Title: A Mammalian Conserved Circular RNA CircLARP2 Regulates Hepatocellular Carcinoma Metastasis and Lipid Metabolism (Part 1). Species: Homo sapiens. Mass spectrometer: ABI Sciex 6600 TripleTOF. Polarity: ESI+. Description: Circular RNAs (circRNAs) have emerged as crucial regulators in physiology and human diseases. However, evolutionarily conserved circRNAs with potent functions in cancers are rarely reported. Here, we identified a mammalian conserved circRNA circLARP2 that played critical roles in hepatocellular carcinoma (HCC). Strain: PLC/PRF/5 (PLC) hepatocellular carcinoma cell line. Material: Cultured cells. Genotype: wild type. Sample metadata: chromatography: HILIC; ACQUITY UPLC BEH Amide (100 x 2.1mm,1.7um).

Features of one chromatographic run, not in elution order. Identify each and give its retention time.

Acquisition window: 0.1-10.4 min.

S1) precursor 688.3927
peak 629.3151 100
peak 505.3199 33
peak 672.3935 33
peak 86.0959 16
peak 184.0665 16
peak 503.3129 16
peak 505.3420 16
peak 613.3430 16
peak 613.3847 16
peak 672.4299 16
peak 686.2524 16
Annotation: Ion formula C33H64KNO9P+; adduct and structure open. Another ion of the same compound would help confirm this. Estimated probability 0.90. It comes off at 2.6 min.
Fragment ions: 629.3151: C30H55KO9P+ (C3H9N lost); 613.3847: C33H58O8P+ (H6KNO lost); 505.3199: C28H51KO3P+ (C5H13NO6 lost); 86.0959: C5H12N+

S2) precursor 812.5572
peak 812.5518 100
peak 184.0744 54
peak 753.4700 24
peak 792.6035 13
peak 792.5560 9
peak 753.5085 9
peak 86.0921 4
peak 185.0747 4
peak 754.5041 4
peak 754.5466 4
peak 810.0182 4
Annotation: Ion formula C46H80NNaO7P+; adduct and structure open. Another ion of the same compound would help confirm this. Estimated probability 0.96. It comes off at 2.3 min.

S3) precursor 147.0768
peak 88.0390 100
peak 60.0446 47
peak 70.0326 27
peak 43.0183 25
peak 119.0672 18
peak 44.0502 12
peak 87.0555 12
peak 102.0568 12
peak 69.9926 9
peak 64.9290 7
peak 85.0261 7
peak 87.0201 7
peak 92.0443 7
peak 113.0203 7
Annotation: C5H11N2O3+; most likely C5H10N2O3 as [M+H]+. No structure assigned. Estimated probability 0.98. It comes off at 1.5 min.
Fragment ions: 88.0390: C3H6NO2+ (C2H5NO lost); 87.0555: C3H7N2O+ (C2H4O2 lost); 87.0201: C2H3N2O2+ (C3H8O lost); 69.9926: C2NO2+ (C3H11NO lost); 60.0446: C2H6NO+ (C3H5NO2 lost); 44.0502: C2H6N+ (C3H5NO3 lost); 43.0183: C2H3O+ (C3H8N2O2 lost)

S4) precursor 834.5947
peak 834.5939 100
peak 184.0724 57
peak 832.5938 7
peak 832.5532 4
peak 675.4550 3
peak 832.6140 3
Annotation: PC 40:6, C48H84NO8P, [M+H]+; phosphatidylcholine by its class-specific fragments. Sum composition; the individual chains are not resolved. It comes off at 2.3 min.
Fragment ions: 834.5939: precursor; 184.0724: C5H15NO4P+

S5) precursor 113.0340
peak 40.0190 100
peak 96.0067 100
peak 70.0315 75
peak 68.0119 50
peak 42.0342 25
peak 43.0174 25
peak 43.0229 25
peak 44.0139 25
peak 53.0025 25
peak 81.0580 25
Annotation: Ion formula C4H5N2O2+; adduct and structure open. Estimated probability 0.96. It comes off at 2.6 min.
Fragment ions: 96.0067: C4H2NO2+ (NH3 lost); 68.0119: C3H2NO+ (CH3NO lost); 53.0025: C3HO+ (CH4N2O lost); 44.0139: CH2NO+ (C3H3NO lost); 43.0174: C2H3O+ (C2H2N2O lost); 42.0342: C2H4N+ (C2HNO2 lost); 40.0190: C2H2N+ (C2H3NO2 lost)

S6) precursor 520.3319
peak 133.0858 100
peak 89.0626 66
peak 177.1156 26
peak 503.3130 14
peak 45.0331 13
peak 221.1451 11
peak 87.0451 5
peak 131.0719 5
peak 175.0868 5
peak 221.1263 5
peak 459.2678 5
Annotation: Ion formula C22H50NO12+; adduct and structure open. Likely class: Organooxygen compounds. Estimated probability 0.98. It comes off at 1.9 min.
Fragment ions: 133.0858: C6H13O3+; 87.0451: C4H7O2+; 45.0331: C2H5O+

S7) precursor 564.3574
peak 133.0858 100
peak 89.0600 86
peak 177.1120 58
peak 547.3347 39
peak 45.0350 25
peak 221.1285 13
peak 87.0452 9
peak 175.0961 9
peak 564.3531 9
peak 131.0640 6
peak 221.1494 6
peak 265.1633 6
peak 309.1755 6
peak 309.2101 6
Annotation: [M+NH4]+ of C24H50O13. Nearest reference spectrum dodecaethylene glycol, OCCOCCOCCOCCOCCOCCOCCOCCOCCOCCOCCOCCO; the fit is partial, so an isomer is as likely. It comes off at 2.1 min.
Fragment ions: 564.3531: precursor; 547.3347: C24H51O13+ (NH3 lost); 265.1633: C12H25O6+; 177.1120: C8H17O4+; 175.0961: C8H15O4+; 133.0858: C6H13O3+; 89.0600: C4H9O2+; 87.0452: C4H7O2+

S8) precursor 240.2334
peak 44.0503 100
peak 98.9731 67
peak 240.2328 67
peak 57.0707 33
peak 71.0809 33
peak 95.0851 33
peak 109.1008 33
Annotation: Ion formula C15H30NO+; adduct and structure open. Possibly formed in the source. Estimated probability 0.96. It comes off at 2.8 min.
Fragment ions: 240.2328: precursor; 109.1008: C8H13+ (C7H17NO lost); 95.0851: C7H11+ (C8H19NO lost); 57.0707: C4H9+ (C11H21NO lost); 44.0503: C2H6N+ (C13H24O lost)

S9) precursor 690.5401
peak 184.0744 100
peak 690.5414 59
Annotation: Lipid: PC O-30:1 (C38H76NO7P, [M+H]+). It comes off at 2.4 min.

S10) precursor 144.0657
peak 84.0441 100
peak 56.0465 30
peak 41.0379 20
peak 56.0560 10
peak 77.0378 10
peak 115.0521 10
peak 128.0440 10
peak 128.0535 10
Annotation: Ion formula C6H10NO3+; adduct and structure open. Another ion of the same compound would help confirm this. Estimated probability 0.92. It comes off at 1.6 min.
Fragment ions: 84.0441: C4H6NO+ (C2H4O2 lost); 41.0379: C3H5+ (C3H5NO3 lost)

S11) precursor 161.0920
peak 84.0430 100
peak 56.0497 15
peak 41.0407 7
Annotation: C6H13N2O3+; most likely C6H12N2O3 as [M+H]+. No structure assigned. Estimated probability 0.95. It comes off at 1.6 min.
Structure candidates for C6H12N2O3 [M+H]+, most likely first: Methyl 2,5-diamino-5-oxopentanoate, COC(=O)C(N)CCC(N)=O, p=12%; not listed, p=88%
Fragment ions: 84.0430: C4H6NO+ (C2H7NO2 lost); 56.0497: C3H6N+ (C3H7NO3 lost)

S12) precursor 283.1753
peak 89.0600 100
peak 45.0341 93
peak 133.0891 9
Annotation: Best structure, with high confidence: Hexaethylene glycol, OCCOCCOCCOCCOCCOCCO (C12H26O7, [M+H]+). Estimated probability 0.95. It comes off at 1.1 min.
Structure candidates for C12H26O7 [M+H]+, most likely first: Hexaethylene glycol, OCCOCCOCCOCCOCCOCCO, p=95%; not listed, p=5%
Fragment ions: 89.0600: C4H9O2+ from *CCOCCO; 45.0341: C2H5O+

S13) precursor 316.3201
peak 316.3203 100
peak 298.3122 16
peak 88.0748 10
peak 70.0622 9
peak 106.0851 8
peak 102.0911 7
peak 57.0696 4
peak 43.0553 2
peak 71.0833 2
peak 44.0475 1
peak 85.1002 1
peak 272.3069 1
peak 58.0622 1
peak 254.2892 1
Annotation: Ion formula C19H42NO2+; adduct and structure open. Estimated probability 1.00. It comes off at 1.1 min.
Fragment ions: 316.3203: precursor; 298.3122: C19H40NO+ (H2O lost); 85.1002: C6H13+; 57.0696: C4H9+; 43.0553: C3H7+

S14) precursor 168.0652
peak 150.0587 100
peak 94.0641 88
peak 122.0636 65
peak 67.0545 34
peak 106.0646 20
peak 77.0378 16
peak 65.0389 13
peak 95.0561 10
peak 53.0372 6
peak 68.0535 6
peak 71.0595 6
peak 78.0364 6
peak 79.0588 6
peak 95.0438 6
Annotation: [M+H]+, C8H9NO3, Cc1ncc(CO)c(C=O)c1O, Pyridoxal [level 2] Stereochemistry is not determined. It comes off at 1.4 min.
Fragment ions: 106.0646: C7H8N+ (CH2O3 lost); 94.0641: C6H8N+ (C2H2O3 lost); 77.0378: C6H5+ (C2H5NO3 lost); 67.0545: C5H7+ (C3H3NO3 lost); 65.0389: C5H5+ (C3H5NO3 lost); 53.0372: C4H5+ (C4H5NO3 lost)

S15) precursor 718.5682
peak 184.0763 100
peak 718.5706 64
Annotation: C40H81NO7P+; most likely C40H80NO7P as [M+H]+. No structure assigned. Estimated probability 0.99. It comes off at 2.4 min.
Fragment ions: 718.5706: precursor; 184.0763: C12H10NO+

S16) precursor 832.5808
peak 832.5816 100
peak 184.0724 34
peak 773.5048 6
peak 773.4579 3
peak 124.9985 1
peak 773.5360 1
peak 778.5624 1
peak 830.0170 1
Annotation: C48H83NO8P+; most likely C48H82NO8P as [M+H]+. No structure assigned. Likely class: Glycerophospholipids. Estimated probability 0.95. It comes off at 2.3 min.
Fragment ions: 832.5816: precursor; 773.5048: C45H74O8P+ (C3H9N lost); 184.0724: C5H15NO4P+; 124.9985: C2H6O4P+

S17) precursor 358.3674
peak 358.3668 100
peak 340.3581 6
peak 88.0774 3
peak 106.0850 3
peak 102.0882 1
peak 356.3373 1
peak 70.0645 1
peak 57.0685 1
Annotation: Ion formula C22H48NO2+; adduct and structure open. Estimated probability 1.00. It comes off at 1.1 min.
Fragment ions: 358.3668: precursor; 340.3581: C22H46NO+ (H2O lost); 57.0685: C4H9+

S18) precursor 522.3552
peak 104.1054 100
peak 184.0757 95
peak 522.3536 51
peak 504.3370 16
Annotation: Lipid LPC 18:1 (C26H52NO7P, [M+H]+), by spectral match. It comes off at 2.5 min.
Fragment ions: 522.3536: precursor; 184.0757: C12H10NO+; 104.1054: C5H14NO+

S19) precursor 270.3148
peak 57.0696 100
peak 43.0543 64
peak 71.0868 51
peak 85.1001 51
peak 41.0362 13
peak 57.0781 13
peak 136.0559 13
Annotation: Ion formula C18H40N+; adduct and structure open. Estimated probability 1.00. It comes off at 2.3 min.
Fragment ions: 85.1001: C6H13+ (C12H27N lost); 71.0868: C5H11+ (C13H29N lost); 57.0696: C4H9+; 43.0543: C3H7+

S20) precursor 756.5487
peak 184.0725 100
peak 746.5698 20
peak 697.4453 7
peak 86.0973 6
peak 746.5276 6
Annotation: Level 3: PC 34:3 | C42H78NO8P | [M+H]+. Only the total of carbons and double bonds is known. It comes off at 2.4 min.
Fragment ions: 184.0725: C5H15NO4P+; 86.0973: C5H12N+

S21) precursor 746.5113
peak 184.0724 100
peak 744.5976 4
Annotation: Precursor ion composition C43H73NO7P+; no structure assigned. It comes off at 2.4 min.
Fragment ions: 184.0724: C5H15NO4P+

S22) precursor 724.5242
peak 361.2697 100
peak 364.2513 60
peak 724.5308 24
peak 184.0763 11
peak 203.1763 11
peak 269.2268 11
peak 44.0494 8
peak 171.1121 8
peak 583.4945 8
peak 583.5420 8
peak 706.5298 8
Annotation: Ion formula C41H75NO7P+; adduct and structure open. Estimated probability 0.98. It comes off at 2.4 min.
Fragment ions: 724.5308: precursor; 583.5420: C40H71O2+ (CH4NO5P lost); 361.2697: C23H37O3+; 269.2268: C20H29+; 184.0763: C12H10NO+; 44.0494: C2H6N+

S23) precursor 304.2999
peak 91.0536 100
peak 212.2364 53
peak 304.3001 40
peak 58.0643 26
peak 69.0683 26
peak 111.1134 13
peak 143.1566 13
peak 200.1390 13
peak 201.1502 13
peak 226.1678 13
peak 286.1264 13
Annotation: Benzododecinium, CCCCCCCCCCCC[N+](C)(C)Cc1ccccc1 or a close isomer (C21H38N, [M]+). Likely class: Benzene and substituted derivatives. Estimated probability 0.92. It comes off at 1.9 min.
Structure candidates for C21H38N [M]+, most likely first: Benzododecinium, CCCCCCCCCCCC[N+](C)(C)Cc1ccccc1, p=92%; not listed, p=8%
Fragment ions: 304.3001: precursor; 212.2364: C14H30N+ (C7H8 lost); 91.0536: C7H7+; 69.0683: C5H9+; 58.0643: C3H8N+

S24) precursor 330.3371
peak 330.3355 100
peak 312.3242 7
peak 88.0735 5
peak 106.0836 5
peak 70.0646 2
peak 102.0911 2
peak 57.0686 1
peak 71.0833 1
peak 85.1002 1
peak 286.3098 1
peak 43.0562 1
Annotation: Ion formula C20H44NO2+; adduct and structure open. Estimated probability 1.00. It comes off at 1.2 min.
Fragment ions: 330.3355: precursor; 312.3242: C20H42NO+ (H2O lost); 286.3098: C18H40NO+ (C2H4O lost); 85.1002: C6H13+; 57.0686: C4H9+

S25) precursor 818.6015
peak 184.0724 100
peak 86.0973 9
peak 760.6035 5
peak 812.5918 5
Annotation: ether phosphatidylcholine; PC O-40:7; C48H84NO7P; [M+H]+. Only the total of carbons and double bonds is known. It comes off at 2.3 min.
Fragment ions: 184.0724: C5H15NO4P+; 86.0973: C5H12N+

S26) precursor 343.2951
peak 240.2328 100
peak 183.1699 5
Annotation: [M+H]+ of Lauramidopropyl betaine (C19H38N2O3); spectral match. CCCCCCCCCCCC(=O)NCCC[N+](C)(C)CC(=O)[O-] Chain isomers are possible. It comes off at 2.8 min.
Fragment ions: 240.2328: C15H30NO+ (C4H9NO2 lost)
